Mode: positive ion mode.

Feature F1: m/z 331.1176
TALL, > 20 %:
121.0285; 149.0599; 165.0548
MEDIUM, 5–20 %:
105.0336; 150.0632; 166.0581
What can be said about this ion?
C18H19O6+; most likely C18H18O6 as [M+H]+. No structure assigned. Class: Benzene and substituted derivatives. It comes off at 3.3 min.
Structure candidates for C18H18O6 [M+H]+, most likely first: O=C(OCCOCCOC(=O)c1ccc(O)cc1)c1ccccc1 (in silico): 15%; O=C(OCCOCCOC(=O)c1ccccc1O)c1ccccc1 (in silico): 3%; something else: 82%
Peak assignments: m/z 165.0548 C9H9O3+ loss of C9H10O3; m/z 149.0599 C9H9O2+ loss of C9H10O4; m/z 121.0285 C7H5O2+; m/z 105.0336 C7H5O+

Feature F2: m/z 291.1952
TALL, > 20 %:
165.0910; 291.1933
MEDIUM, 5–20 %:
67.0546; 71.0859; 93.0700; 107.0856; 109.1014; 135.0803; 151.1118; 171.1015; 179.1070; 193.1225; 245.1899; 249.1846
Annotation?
No confident match or formula. It comes off at 4.1 min.

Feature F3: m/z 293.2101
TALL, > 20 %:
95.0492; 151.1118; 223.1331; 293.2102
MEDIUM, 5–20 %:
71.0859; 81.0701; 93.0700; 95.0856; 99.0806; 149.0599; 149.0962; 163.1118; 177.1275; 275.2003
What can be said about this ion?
The ion is C18H29O3+. It comes off at 3.9 min.
Peak assignments: m/z 293.2102 C18H29O3+ precursor; m/z 275.2003 C18H27O2+ loss of H2O; m/z 223.1331 C13H19O3+ loss of C5H10; m/z 177.1275 C12H17O+ loss of C6H12O2; m/z 163.1118 C11H15O+ loss of C7H14O2; m/z 151.1118 C10H15O+ loss of C8H14O2; m/z 149.0962 C10H13O+ loss of C8H16O2; m/z 149.0599 C9H9O2+ loss of C9H20O; m/z 99.0806 C6H11O+ loss of C12H18O2; m/z 95.0856 C7H11+ loss of C11H18O3; m/z 95.0492 C6H7O+ loss of C12H22O2; m/z 93.0700 C7H9+; m/z 81.0701 C6H9+; m/z 71.0859 C5H11+

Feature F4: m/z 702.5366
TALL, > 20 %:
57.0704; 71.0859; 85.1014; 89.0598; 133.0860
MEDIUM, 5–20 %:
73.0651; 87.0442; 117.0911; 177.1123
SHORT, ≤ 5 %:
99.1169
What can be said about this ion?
C35H76NO12+; most likely C35H72O12 as [M+NH4]+. No structure assigned. It comes off at 4.7 min.
Structure candidates for C35H72O12 [M+NH4]+, most likely first: CCCCCCCCCCCCCOCCOCCOCCOCCOCCOCCOCCOCCOCCOCCOCCO: 30%; CC(C)CCCCCCCCCCOCCOCCOCCOCCOCCOCCOCCOCCOCCOCCOCCO: 8%; something else: 62%
Peak assignments: m/z 177.1123 C8H17O4+; m/z 133.0860 C6H13O3+; m/z 117.0911 C6H13O2+; m/z 99.1169 C7H15+; m/z 89.0598 C4H9O2+; m/z 87.0442 C4H7O2+; m/z 85.1014 C6H13+; m/z 73.0651 C4H9O+; m/z 71.0859 C5H11+; m/z 57.0704 C4H9+

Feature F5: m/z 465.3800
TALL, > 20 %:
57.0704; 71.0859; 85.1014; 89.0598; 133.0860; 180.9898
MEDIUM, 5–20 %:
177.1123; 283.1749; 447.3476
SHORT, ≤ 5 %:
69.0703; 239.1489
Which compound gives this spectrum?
C25H53O7+; most likely C25H52O7 as [M+H]+. No structure assigned. Class: Organooxygen compounds. It comes off at 4.7 min.
Structure candidates for C25H52O7 [M+H]+, most likely first: CCCCCCCCCCCCCOCCOCCOCCOCCOCCOCCO: 30%; CC(C)CCCCCCCCCCOCCOCCOCCOCCOCCOCCO: 12%; something else: 58%
Peak assignments: m/z 283.1749 C12H27O7+ loss of C13H26; m/z 239.1489 C10H23O6+; m/z 85.1014 C6H13+; m/z 71.0859 C5H11+; m/z 69.0703 C5H9+; m/z 57.0704 C4H9+

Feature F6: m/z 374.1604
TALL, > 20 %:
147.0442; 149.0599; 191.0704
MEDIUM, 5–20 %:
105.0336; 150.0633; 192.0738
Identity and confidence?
C20H24NO6+; most likely C20H20O6 as [M+NH4]+. No structure assigned. It comes off at 3.6 min.
Peak assignments: m/z 191.0704 C11H11O3+ loss of C9H13NO3; m/z 149.0599 C9H9O2+; m/z 147.0442 C9H7O2+; m/z 105.0336 C7H5O+

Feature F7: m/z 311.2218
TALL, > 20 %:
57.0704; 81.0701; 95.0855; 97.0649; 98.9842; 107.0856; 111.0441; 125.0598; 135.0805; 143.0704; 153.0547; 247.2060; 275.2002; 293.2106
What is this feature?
The ion is C18H31O4+. It comes off at 4.1 min.
Peak assignments: m/z 293.2106 C18H29O3+ loss of H2O; m/z 275.2002 C18H27O2+ loss of 2 H2O; m/z 247.2060 C17H27O+ loss of CH2O2 + H2O; m/z 153.0547 C8H9O3+ loss of C10H22O; m/z 143.0704 C7H11O3+ loss of C11H20O; m/z 135.0805 C9H11O+ loss of C9H20O3; m/z 125.0598 C7H9O2+ loss of C11H22O2; m/z 111.0441 C6H7O2+; m/z 107.0856 C8H11+; m/z 97.0649 C6H9O+; m/z 95.0855 C7H11+; m/z 81.0701 C6H9+; m/z 57.0704 C4H9+

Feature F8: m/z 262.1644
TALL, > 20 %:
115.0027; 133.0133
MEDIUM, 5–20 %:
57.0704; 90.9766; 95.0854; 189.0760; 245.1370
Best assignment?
C12H24NO5+; most likely C12H20O5 as [M+NH4]+. No structure assigned. It comes off at 3.8 min.
Peak assignments: m/z 189.0760 C8H13O5+ loss of C4H11N; m/z 133.0133 C4H5O5+ loss of C8H19N; m/z 115.0027 C4H3O4+ loss of C8H21NO; m/z 95.0854 C7H11+ loss of C5H13NO5; m/z 57.0704 C4H9+

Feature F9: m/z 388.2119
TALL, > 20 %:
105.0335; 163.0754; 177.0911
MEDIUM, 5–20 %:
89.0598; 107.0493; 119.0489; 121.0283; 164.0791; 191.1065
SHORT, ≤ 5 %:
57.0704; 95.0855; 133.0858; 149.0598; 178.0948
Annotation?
C22H30NO5+; most likely C22H26O5 as [M+NH4]+. No structure assigned. It comes off at 4.4 min.
Peak assignments: m/z 191.1065 C12H15O2+ loss of C10H15NO3; m/z 177.0911 C11H13O2+; m/z 163.0754 C10H11O2+; m/z 149.0598 C9H9O2+; m/z 121.0283 C7H5O2+; m/z 119.0489 C8H7O+; m/z 107.0493 C7H7O+; m/z 105.0335 C7H5O+; m/z 95.0855 C7H11+; m/z 57.0704 C4H9+

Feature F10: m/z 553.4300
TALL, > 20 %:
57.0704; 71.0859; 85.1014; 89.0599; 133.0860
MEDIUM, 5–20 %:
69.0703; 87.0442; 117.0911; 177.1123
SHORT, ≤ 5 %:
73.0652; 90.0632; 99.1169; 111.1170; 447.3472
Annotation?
C29H61O9+; most likely C29H60O9 as [M+H]+. No structure assigned. Class: Organooxygen compounds. It comes off at 4.6 min.
Structure candidates for C29H60O9 [M+H]+, most likely first: CCCCCCCCCCCCCOCCOCCOCCOCCOCCOCCOCCOCCO: 27%; CCCCCCC(C)CCCCCOCCOCCOCCOCCOCCOCCOCCOCCO (in silico): 3%; something else: 70%
Peak assignments: m/z 177.1123 C8H17O4+; m/z 133.0860 C6H13O3+; m/z 117.0911 C6H13O2+; m/z 111.1170 C8H15+; m/z 99.1169 C7H15+; m/z 89.0599 C4H9O2+; m/z 87.0442 C4H7O2+; m/z 85.1014 C6H13+; m/z 73.0652 C4H9O+; m/z 71.0859 C5H11+; m/z 69.0703 C5H9+; m/z 57.0704 C4H9+

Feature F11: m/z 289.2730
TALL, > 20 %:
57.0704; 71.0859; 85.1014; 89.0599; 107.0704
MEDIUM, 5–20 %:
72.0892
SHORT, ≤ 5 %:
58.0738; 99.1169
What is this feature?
C17H37O3+; most likely C17H36O3 as [M+H]+. No structure assigned. It comes off at 4.7 min.
Structure candidates for C17H36O3 [M+H]+, most likely first: 2-(2-tridecoxyethoxy)ethanol, CCCCCCCCCCCCCOCCOCCO: 27%; something else: 73%
Peak assignments: m/z 107.0704 C4H11O3+ loss of C13H26; m/z 99.1169 C7H15+ loss of C10H22O3; m/z 85.1014 C6H13+; m/z 71.0859 C5H11+; m/z 57.0704 C4H9+

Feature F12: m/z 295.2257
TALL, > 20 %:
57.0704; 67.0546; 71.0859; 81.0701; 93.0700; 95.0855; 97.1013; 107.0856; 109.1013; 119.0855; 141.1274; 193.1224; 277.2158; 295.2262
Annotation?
The ion is C18H31O3+. It comes off at 3.8 min.
Peak assignments: m/z 295.2262 C18H31O3+ precursor; m/z 277.2158 C18H29O2+ loss of H2O; m/z 193.1224 C12H17O2+ loss of C6H14O; m/z 141.1274 C9H17O+ loss of C9H14O2; m/z 119.0855 C9H11+ loss of C9H20O3; m/z 109.1013 C8H13+ loss of C10H18O3; m/z 107.0856 C8H11+ loss of C10H20O3; m/z 97.1013 C7H13+ loss of C11H18O3; m/z 95.0855 C7H11+; m/z 93.0700 C7H9+; m/z 81.0701 C6H9+; m/z 71.0859 C5H11+; m/z 67.0546 C5H7+; m/z 57.0704 C4H9+

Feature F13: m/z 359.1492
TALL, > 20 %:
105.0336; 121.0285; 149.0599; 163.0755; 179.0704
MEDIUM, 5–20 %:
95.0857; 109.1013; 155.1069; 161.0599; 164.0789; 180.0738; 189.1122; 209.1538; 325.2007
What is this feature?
C20H23O6+; most likely C20H22O6 as [M+H]+. No structure assigned. It comes off at 3.8 min.
Peak assignments: m/z 189.1122 C9H17O4+ loss of C11H6O2; m/z 179.0704 C10H11O3+ loss of C10H12O3; m/z 163.0755 C10H11O2+ loss of C10H12O4; m/z 161.0599 C10H9O2+ loss of C10H14O4; m/z 155.1069 C9H15O2+; m/z 149.0599 C9H9O2+; m/z 121.0285 C7H5O2+; m/z 109.1013 C8H13+; m/z 105.0336 C7H5O+; m/z 95.0857 C7H11+

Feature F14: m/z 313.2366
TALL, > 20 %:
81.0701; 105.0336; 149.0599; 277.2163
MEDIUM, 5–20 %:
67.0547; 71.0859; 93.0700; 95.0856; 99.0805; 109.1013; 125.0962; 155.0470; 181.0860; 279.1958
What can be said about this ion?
C18H33O4+; most likely C18H32O4 as [M+H]+. No structure assigned. It comes off at 3.4 min.
Peak assignments: m/z 279.1958 C17H27O3+ loss of CH6O; m/z 277.2163 C18H29O2+ loss of 2 H2O; m/z 149.0599 C9H9O2+ loss of C9H24O2; m/z 125.0962 C8H13O+ loss of C10H20O3; m/z 109.1013 C8H13+; m/z 105.0336 C7H5O+; m/z 99.0805 C6H11O+; m/z 95.0856 C7H11+; m/z 93.0700 C7H9+; m/z 81.0701 C6H9+; m/z 71.0859 C5H11+; m/z 67.0547 C5H7+

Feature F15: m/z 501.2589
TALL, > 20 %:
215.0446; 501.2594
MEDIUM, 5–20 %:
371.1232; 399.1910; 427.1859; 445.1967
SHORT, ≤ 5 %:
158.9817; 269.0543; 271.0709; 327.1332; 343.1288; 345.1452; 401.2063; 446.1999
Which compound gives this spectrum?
No confident match or formula. It comes off at 4.7 min.

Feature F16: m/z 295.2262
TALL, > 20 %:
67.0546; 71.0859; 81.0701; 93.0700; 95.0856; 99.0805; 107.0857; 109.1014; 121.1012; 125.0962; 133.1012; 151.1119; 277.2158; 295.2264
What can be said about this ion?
The ion is C18H31O3+. It comes off at 3.7 min.
Peak assignments: m/z 295.2264 C18H31O3+ precursor; m/z 277.2158 C18H29O2+ loss of H2O; m/z 151.1119 C10H15O+ loss of C8H16O2; m/z 133.1012 C10H13+ loss of C8H18O3; m/z 125.0962 C8H13O+ loss of C10H18O2; m/z 121.1012 C9H13+ loss of C9H18O3; m/z 109.1014 C8H13+ loss of C10H18O3; m/z 107.0857 C8H11+ loss of C10H20O3; m/z 99.0805 C6H11O+ loss of C12H20O2; m/z 95.0856 C7H11+; m/z 93.0700 C7H9+; m/z 81.0701 C6H9+; m/z 71.0859 C5H11+; m/z 67.0546 C5H7+

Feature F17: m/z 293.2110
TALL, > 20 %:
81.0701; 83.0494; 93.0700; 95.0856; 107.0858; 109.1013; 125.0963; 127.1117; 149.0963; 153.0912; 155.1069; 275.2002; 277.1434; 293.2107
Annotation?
The ion is C18H29O3+. It comes off at 3.3 min.
Peak assignments: m/z 293.2107 C18H29O3+ precursor; m/z 275.2002 C18H27O2+ loss of H2O; m/z 155.1069 C9H15O2+ loss of C9H14O; m/z 153.0912 C9H13O2+ loss of C9H16O; m/z 149.0963 C10H13O+ loss of C8H16O2; m/z 127.1117 C8H15O+ loss of C10H14O2; m/z 125.0963 C8H13O+ loss of C10H16O2; m/z 109.1013 C8H13+ loss of C10H16O3; m/z 107.0858 C8H11+ loss of C10H18O3; m/z 95.0856 C7H11+ loss of C11H18O3; m/z 93.0700 C7H9+; m/z 83.0494 C5H7O+; m/z 81.0701 C6H9+

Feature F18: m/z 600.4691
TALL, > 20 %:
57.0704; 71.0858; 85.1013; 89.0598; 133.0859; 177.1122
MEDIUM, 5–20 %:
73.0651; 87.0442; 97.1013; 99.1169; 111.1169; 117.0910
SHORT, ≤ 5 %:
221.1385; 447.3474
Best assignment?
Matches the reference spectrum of Polidocanol. Formula C30H62O10, ion [M+NH4]+, structure CCCCCCCCCCCCOCCOCCOCCOCCOCCOCCOCCOCCOCCO. Branching and double-bond position are not determined by this spectrum. It comes off at 4.4 min.
Peak assignments: m/z 221.1385 C10H21O5+; m/z 177.1122 C8H17O4+; m/z 133.0859 C6H13O3+; m/z 117.0910 C6H13O2+; m/z 111.1169 C8H15+; m/z 99.1169 C7H15+; m/z 97.1013 C7H13+; m/z 89.0598 C4H9O2+; m/z 87.0442 C4H7O2+; m/z 85.1013 C6H13+; m/z 73.0651 C4H9O+; m/z 71.0858 C5H11+; m/z 57.0704 C4H9+

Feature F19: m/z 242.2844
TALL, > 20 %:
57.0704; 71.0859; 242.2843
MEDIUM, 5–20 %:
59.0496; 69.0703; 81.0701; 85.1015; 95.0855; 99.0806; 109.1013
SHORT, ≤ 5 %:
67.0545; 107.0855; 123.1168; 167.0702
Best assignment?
The ion is C16H36N+. It comes off at 4.2 min.
Peak assignments: m/z 242.2843 C16H36N+ precursor; m/z 85.1015 C6H13+ loss of C10H23N; m/z 71.0859 C5H11+ loss of C11H25N; m/z 69.0703 C5H9+ loss of C11H27N; m/z 57.0704 C4H9+ loss of C12H27N

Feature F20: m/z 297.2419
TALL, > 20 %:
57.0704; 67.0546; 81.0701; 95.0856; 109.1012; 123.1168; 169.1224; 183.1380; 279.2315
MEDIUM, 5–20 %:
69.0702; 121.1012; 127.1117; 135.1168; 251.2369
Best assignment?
The ion is C18H33O3+. It comes off at 4.5 min.
Peak assignments: m/z 279.2315 C18H31O2+ loss of H2O; m/z 251.2369 C17H31O+ loss of CH2O2; m/z 183.1380 C11H19O2+ loss of C7H14O; m/z 169.1224 C10H17O2+ loss of C8H16O; m/z 135.1168 C10H15+ loss of C8H18O3; m/z 127.1117 C8H15O+ loss of C10H18O2; m/z 123.1168 C9H15+ loss of C9H18O3; m/z 121.1012 C9H13+ loss of C9H20O3; m/z 109.1012 C8H13+ loss of C10H20O3; m/z 95.0856 C7H11+; m/z 81.0701 C6H9+; m/z 69.0702 C5H9+; m/z 67.0546 C5H7+; m/z 57.0704 C4H9+

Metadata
Species: Homo sapiens
Mass spectrometer: Q Exactive
Study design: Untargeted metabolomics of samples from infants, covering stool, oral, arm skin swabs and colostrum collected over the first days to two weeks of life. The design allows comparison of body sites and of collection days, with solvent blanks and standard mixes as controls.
Material: oral cavity swab
Extract: ethanol-water (9:1)
Method: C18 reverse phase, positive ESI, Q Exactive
Time: day 9
Keywords: SEED, untargeted metabolomics, fecal
